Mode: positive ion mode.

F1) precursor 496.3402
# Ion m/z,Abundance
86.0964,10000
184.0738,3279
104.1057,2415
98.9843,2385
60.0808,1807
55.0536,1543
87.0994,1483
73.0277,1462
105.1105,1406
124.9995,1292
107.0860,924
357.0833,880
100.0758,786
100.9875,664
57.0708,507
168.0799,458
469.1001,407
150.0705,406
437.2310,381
Level 3: LPC 16:0 | C24H50NO7P | [M+H]+. It comes off at 150 s.
Fragment ions: 55.0536 C4H7+; 57.0708 C4H9+; 60.0808 C3H10N+; 73.0277 C3H5O2+; 86.0964 C5H12N+; 98.9843 H4O4P+; 100.0758 C5H10NO+; 107.0860 C8H11+; 124.9995 C2H6O4P+; 168.0799 C12H10N+

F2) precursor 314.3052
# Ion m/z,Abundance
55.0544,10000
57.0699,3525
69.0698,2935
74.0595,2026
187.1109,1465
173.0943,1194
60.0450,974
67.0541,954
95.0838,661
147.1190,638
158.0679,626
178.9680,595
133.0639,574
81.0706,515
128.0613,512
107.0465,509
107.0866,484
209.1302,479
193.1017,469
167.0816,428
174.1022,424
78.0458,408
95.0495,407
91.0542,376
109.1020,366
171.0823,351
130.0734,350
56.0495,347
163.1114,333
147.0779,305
Composition C19H40NO2+; not identified further. Estimated probability 0.98. It comes off at 124 s.
Fragment ions: 55.0544 C4H7+; 57.0699 C4H9+; 60.0450 C2H6NO+; 67.0541 C5H7+; 69.0698 C5H9+; 74.0595 C3H8NO+; 81.0706 C6H9+; 95.0495 C6H7O+

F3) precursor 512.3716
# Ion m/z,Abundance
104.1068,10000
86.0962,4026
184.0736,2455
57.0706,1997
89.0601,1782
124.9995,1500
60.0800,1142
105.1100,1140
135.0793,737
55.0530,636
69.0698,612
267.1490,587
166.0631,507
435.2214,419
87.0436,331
Ion C25H55NO7P+, likely [M+H]+ of C25H54NO7P; structure open. Class: Glycerophospholipids. Estimated probability 0.90. It comes off at 130 s.
Fragment ions: 57.0706 C4H9+; 60.0800 C3H10N+; 69.0698 C5H9+; 86.0962 C5H12N+; 104.1068 C5H14NO+; 124.9995 C2H6O4P+; 166.0631 C5H13NO3P+
Possible structures for C25H54NO7P [M+H]+ (probability): 1-O-(2-methoxyhexadecyl)-glycerol-3-phosphocholine, CCCCCCCCCCCCCCC(COCC(O)COP(=O)([O-])OCC[N+](C)(C)C)OC (0.30); not listed (0.70)

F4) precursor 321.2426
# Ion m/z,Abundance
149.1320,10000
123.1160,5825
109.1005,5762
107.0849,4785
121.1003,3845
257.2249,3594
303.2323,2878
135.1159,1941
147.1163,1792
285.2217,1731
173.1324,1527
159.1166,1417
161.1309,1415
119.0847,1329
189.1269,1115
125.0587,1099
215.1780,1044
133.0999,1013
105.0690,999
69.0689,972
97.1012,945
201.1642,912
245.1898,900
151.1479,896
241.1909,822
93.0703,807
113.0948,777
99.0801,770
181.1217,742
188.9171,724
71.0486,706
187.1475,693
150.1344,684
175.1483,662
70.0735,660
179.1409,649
Ion C20H33O3+, likely [M+H]+ of C20H32O3; structure open. Estimated probability 0.81. It comes off at 154 s.
Fragment ions: 69.0689 C5H9+; 71.0486 C4H7O+; 93.0703 C7H9+; 97.1012 C7H13+; 99.0801 C6H11O+; 105.0690 C8H9+; 107.0849 C8H11+; 109.1005 C8H13+; 119.0847 C9H11+; 121.1003 C9H13+; 123.1160 C9H15+; 125.0587 C7H9O2+; 135.1159 C10H15+; 147.1163 C11H15+; 149.1320 C11H17+; 151.1479 C11H19+; 159.1166 C12H15+; 173.1324 C13H17+; 175.1483 C13H19+; 181.1217 C11H17O2+; 187.1475 C14H19+; 189.1269 C13H17O+; 201.1642 C15H21+; 245.1898 C17H25O+ (C3H8O2 lost); 257.2249 C19H29+ (CH2O2 + H2O lost); 285.2217 C20H29O+ (2 H2O lost); 303.2323 C20H31O2+ (H2O lost)

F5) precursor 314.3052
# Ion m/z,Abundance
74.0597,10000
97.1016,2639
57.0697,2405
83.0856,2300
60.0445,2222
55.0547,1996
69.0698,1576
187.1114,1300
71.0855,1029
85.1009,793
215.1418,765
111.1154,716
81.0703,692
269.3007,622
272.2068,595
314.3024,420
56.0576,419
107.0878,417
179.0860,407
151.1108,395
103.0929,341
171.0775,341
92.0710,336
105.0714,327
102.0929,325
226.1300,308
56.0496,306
Composition C19H40NO2+; not identified further. Estimated probability 0.93. It comes off at 125 s.
Fragment ions: 55.0547 C4H7+; 57.0697 C4H9+; 60.0445 C2H6NO+; 69.0698 C5H9+; 71.0855 C5H11+; 74.0597 C3H8NO+; 81.0703 C6H9+; 83.0856 C6H11+; 85.1009 C6H13+; 97.1016 C7H13+; 314.3024 C19H40NO2+ precursor

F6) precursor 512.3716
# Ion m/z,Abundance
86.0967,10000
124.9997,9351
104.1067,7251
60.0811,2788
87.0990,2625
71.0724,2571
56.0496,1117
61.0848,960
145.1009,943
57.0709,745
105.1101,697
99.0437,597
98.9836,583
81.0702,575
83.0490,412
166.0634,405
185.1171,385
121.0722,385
Composition C25H55NO7P+; not identified further. Estimated probability 0.94. It comes off at 130 s.
Fragment ions: 56.0496 C3H6N+; 60.0811 C3H10N+; 81.0702 C6H9+; 83.0490 C5H7O+; 86.0967 C5H12N+; 98.9836 H4O4P+; 99.0437 C5H7O2+; 104.1067 C5H14NO+; 124.9997 C2H6O4P+; 145.1009 C11H13+; 166.0634 C5H13NO3P+

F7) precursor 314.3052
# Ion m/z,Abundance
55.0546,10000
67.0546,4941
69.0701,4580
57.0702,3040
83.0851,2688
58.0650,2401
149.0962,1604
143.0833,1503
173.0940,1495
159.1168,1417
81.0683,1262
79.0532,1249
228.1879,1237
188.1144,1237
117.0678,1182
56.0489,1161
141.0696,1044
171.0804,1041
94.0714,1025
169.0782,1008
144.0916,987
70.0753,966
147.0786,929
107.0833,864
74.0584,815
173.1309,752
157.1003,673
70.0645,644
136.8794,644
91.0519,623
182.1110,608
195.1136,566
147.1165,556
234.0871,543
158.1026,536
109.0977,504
Composition C19H40NO2+; not identified further. Estimated probability 0.92. It comes off at 126 s.
Fragment ions: 55.0546 C4H7+; 57.0702 C4H9+; 67.0546 C5H7+; 69.0701 C5H9+; 79.0532 C6H7+; 83.0851 C6H11+; 147.1165 C11H15+

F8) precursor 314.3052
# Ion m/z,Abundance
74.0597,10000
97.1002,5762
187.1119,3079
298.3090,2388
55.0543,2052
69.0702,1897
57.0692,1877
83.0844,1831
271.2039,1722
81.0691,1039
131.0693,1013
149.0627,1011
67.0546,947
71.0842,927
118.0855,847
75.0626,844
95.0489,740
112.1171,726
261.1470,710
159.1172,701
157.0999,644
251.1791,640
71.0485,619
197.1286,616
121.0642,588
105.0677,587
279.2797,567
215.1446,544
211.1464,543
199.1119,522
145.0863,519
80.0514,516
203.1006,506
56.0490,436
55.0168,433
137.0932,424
Composition C19H40NO2+; not identified further. Estimated probability 0.93. It comes off at 128 s.
Fragment ions: 55.0543 C4H7+; 56.0490 C3H6N+; 57.0692 C4H9+; 67.0546 C5H7+; 69.0702 C5H9+; 71.0485 C4H7O+; 74.0597 C3H8NO+; 81.0691 C6H9+; 95.0489 C6H7O+; 97.1002 C7H13+; 118.0855 C5H12NO2+

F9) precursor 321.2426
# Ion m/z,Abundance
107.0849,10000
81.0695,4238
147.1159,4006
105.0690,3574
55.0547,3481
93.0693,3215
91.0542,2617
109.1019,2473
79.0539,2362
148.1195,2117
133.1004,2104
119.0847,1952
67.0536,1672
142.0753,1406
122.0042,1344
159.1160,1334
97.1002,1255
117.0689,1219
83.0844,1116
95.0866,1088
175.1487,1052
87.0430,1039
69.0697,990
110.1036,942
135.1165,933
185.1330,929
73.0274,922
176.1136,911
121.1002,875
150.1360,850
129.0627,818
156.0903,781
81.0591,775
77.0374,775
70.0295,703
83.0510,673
Ion C20H33O3+, likely [M+H]+ of C20H32O3; structure open. Estimated probability 0.88. It comes off at 158 s.
Fragment ions: 55.0547 C4H7+; 67.0536 C5H7+; 69.0697 C5H9+; 73.0274 C3H5O2+; 79.0539 C6H7+; 81.0695 C6H9+; 91.0542 C7H7+; 93.0693 C7H9+; 97.1002 C7H13+; 105.0690 C8H9+; 107.0849 C8H11+; 109.1019 C8H13+; 117.0689 C9H9+; 119.0847 C9H11+; 121.1002 C9H13+; 133.1004 C10H13+; 135.1165 C10H15+; 147.1159 C11H15+; 159.1160 C12H15+; 175.1487 C13H19+

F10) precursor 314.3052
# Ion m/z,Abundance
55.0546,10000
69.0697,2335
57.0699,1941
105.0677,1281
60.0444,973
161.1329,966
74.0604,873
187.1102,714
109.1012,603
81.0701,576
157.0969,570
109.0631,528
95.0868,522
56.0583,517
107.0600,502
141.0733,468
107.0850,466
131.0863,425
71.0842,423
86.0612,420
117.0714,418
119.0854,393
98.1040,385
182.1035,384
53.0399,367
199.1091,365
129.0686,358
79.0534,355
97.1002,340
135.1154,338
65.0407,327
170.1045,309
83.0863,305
Composition C19H40NO2+; not identified further. Estimated probability 0.97. It comes off at 125 s.
Fragment ions: 55.0546 C4H7+; 57.0699 C4H9+; 60.0444 C2H6NO+; 69.0697 C5H9+; 74.0604 C3H8NO+; 81.0701 C6H9+; 107.0850 C8H11+; 109.1012 C8H13+; 161.1329 C12H17+

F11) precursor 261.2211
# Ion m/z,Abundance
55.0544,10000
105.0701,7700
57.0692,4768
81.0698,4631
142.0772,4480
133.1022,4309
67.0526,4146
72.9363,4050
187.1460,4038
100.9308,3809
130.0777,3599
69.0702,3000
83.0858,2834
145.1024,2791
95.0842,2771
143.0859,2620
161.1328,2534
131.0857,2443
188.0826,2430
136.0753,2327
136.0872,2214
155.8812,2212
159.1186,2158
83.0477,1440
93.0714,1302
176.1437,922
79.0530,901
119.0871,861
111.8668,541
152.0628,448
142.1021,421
Composition C18H29O+; not identified further. Estimated probability 0.99. It comes off at 143 s.
Fragment ions: 55.0544 C4H7+; 57.0692 C4H9+; 69.0702 C5H9+; 81.0698 C6H9+; 83.0858 C6H11+; 105.0701 C8H9+; 130.0777 C10H10+•; 131.0857 C10H11+; 136.0872 C9H12O+•; 143.0859 C11H11+; 161.1328 C12H17+

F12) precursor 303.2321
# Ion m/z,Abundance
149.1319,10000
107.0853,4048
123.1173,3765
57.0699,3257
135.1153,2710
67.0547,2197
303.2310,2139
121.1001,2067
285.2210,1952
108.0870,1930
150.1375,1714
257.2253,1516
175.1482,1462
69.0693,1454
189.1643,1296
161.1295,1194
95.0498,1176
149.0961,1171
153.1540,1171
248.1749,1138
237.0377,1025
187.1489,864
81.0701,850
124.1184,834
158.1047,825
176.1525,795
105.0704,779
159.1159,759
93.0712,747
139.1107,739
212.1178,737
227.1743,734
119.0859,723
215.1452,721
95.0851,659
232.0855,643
Composition C20H31O2+; not identified further. Estimated probability 1.00. It comes off at 157 s.
Fragment ions: 57.0699 C4H9+; 67.0547 C5H7+; 69.0693 C5H9+; 81.0701 C6H9+; 95.0498 C6H7O+; 95.0851 C7H11+; 105.0704 C8H9+; 107.0853 C8H11+; 119.0859 C9H11+; 121.1001 C9H13+; 123.1173 C9H15+; 139.1107 C9H15O+; 149.0961 C10H13O+; 149.1319 C11H17+; 159.1159 C12H15+; 175.1482 C13H19+; 187.1489 C14H19+; 189.1643 C14H21+; 257.2253 C19H29+ (CH2O2 lost); 285.2210 C20H29O+ (H2O lost); 303.2310 C20H31O2+ precursor

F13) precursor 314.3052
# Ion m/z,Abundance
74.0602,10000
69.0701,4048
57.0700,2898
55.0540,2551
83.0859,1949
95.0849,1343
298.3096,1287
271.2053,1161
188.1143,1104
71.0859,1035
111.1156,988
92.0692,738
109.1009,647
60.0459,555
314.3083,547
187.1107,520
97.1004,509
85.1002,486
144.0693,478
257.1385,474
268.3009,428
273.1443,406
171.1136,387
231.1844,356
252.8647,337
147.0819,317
Composition C19H40NO2+; not identified further. Estimated probability 0.93. It comes off at 123 s.
Fragment ions: 55.0540 C4H7+; 57.0700 C4H9+; 69.0701 C5H9+; 71.0859 C5H11+; 74.0602 C3H8NO+; 83.0859 C6H11+; 85.1002 C6H13+; 95.0849 C7H11+; 97.1004 C7H13+; 109.1009 C8H13+; 268.3009 C18H38N+ (CH2O2 lost); 314.3083 C19H40NO2+ precursor

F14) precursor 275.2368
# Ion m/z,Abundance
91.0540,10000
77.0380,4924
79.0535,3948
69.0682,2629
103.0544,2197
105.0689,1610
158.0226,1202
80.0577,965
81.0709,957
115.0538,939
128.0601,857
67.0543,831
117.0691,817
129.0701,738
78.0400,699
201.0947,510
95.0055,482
Composition C19H31O+; not identified further. Estimated probability 0.99. It comes off at 148 s.
Fragment ions: 67.0543 C5H7+; 77.0380 C6H5+; 79.0535 C6H7+; 91.0540 C7H7+; 103.0544 C8H7+; 105.0689 C8H9+; 115.0538 C9H7+; 117.0691 C9H9+; 129.0701 C10H9+

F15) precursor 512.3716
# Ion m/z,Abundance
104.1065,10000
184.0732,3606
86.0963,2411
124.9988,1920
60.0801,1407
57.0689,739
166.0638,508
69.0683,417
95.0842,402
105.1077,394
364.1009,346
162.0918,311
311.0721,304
Ion C25H55NO7P+, likely [M+H]+ of C25H54NO7P; structure open. Estimated probability 0.94. It comes off at 128 s.
Fragment ions: 57.0689 C4H9+; 60.0801 C3H10N+; 86.0963 C5H12N+; 104.1065 C5H14NO+; 124.9988 C2H6O4P+
Possible structures for C25H54NO7P [M+H]+ (probability): 1-O-(2-methoxyhexadecyl)-glycerol-3-phosphocholine, CCCCCCCCCCCCCCC(COCC(O)COP(=O)([O-])OCC[N+](C)(C)C)OC (0.47); not listed (0.53)

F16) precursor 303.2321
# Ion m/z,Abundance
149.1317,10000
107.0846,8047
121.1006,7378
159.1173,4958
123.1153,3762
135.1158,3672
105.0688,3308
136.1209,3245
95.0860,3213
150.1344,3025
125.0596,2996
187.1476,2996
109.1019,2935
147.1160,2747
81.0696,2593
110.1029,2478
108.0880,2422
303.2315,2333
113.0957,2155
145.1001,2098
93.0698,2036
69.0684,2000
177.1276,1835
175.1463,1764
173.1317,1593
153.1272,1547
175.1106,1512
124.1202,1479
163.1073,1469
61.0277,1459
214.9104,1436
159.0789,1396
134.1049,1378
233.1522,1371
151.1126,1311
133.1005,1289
Composition C20H31O2+; not identified further. Estimated probability 1.00. It comes off at 153 s.
Fragment ions: 61.0277 C2H5O2+; 81.0696 C6H9+; 93.0698 C7H9+; 95.0860 C7H11+; 107.0846 C8H11+; 109.1019 C8H13+; 113.0957 C7H13O+; 121.1006 C9H13+; 125.0596 C7H9O2+; 133.1005 C10H13+; 135.1158 C10H15+; 145.1001 C11H13+; 147.1160 C11H15+; 149.1317 C11H17+; 151.1126 C10H15O+; 153.1272 C10H17O+; 159.1173 C12H15+; 173.1317 C13H17+; 177.1276 C12H17O+; 187.1476 C14H19+; 233.1522 C15H21O2+ (C5H10 lost); 303.2315 C20H31O2+ precursor

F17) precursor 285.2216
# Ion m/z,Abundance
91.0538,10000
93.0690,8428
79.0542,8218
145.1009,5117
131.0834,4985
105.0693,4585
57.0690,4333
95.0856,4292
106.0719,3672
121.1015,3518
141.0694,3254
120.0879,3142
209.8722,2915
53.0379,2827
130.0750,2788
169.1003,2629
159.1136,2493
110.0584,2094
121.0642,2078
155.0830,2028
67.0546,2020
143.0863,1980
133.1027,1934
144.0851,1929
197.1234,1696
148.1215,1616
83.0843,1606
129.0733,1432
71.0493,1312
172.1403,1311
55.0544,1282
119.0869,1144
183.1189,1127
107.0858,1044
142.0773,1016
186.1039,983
Composition C20H29O+; not identified further. Estimated probability 1.00. It comes off at 150 s.
Fragment ions: 53.0379 C4H5+; 55.0544 C4H7+; 57.0690 C4H9+; 67.0546 C5H7+; 71.0493 C4H7O+; 79.0542 C6H7+; 91.0538 C7H7+; 93.0690 C7H9+; 95.0856 C7H11+; 105.0693 C8H9+; 107.0858 C8H11+; 121.0642 C8H9O+; 121.1015 C9H13+; 141.0694 C11H9+; 142.0773 C11H10+•; 143.0863 C11H11+; 145.1009 C11H13+; 169.1003 C13H13+

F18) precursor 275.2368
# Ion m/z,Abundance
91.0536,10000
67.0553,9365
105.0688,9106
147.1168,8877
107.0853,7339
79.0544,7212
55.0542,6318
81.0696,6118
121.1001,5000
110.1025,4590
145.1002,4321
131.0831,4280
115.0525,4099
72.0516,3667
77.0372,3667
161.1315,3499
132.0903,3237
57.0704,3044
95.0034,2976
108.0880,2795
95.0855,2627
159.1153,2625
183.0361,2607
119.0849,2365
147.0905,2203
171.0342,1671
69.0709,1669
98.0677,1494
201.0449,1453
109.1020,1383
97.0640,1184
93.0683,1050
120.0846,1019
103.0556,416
Composition C19H31O+; not identified further. Estimated probability 0.99. It comes off at 149 s.
Fragment ions: 55.0542 C4H7+; 57.0704 C4H9+; 79.0544 C6H7+; 81.0696 C6H9+; 91.0536 C7H7+; 95.0855 C7H11+; 97.0640 C6H9O+; 105.0688 C8H9+; 107.0853 C8H11+; 109.1020 C8H13+; 119.0849 C9H11+; 145.1002 C11H13+; 147.1168 C11H15+; 161.1315 C12H17+
Possible structures for C19H30O [M+H]+ (probability): (5alpha)-androstan-17-one, CC12CCC3C(CCC4CCCCC43C)C1CCC2=O (0.05); CC12CCCC1C1CCC3CC(=O)CCC3(C)C1CC2 (0.04); not listed (0.91)

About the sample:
Species: Tunicata
Mass spectrometer: 6545 Q-TOF LC/MS
Preparation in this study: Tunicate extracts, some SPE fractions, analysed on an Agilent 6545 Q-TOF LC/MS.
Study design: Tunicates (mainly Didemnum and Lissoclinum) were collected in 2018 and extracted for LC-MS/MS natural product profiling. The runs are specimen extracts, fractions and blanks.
Method: Agilent 6545 Q-TOF LC/MS
Material: tunicate
Study: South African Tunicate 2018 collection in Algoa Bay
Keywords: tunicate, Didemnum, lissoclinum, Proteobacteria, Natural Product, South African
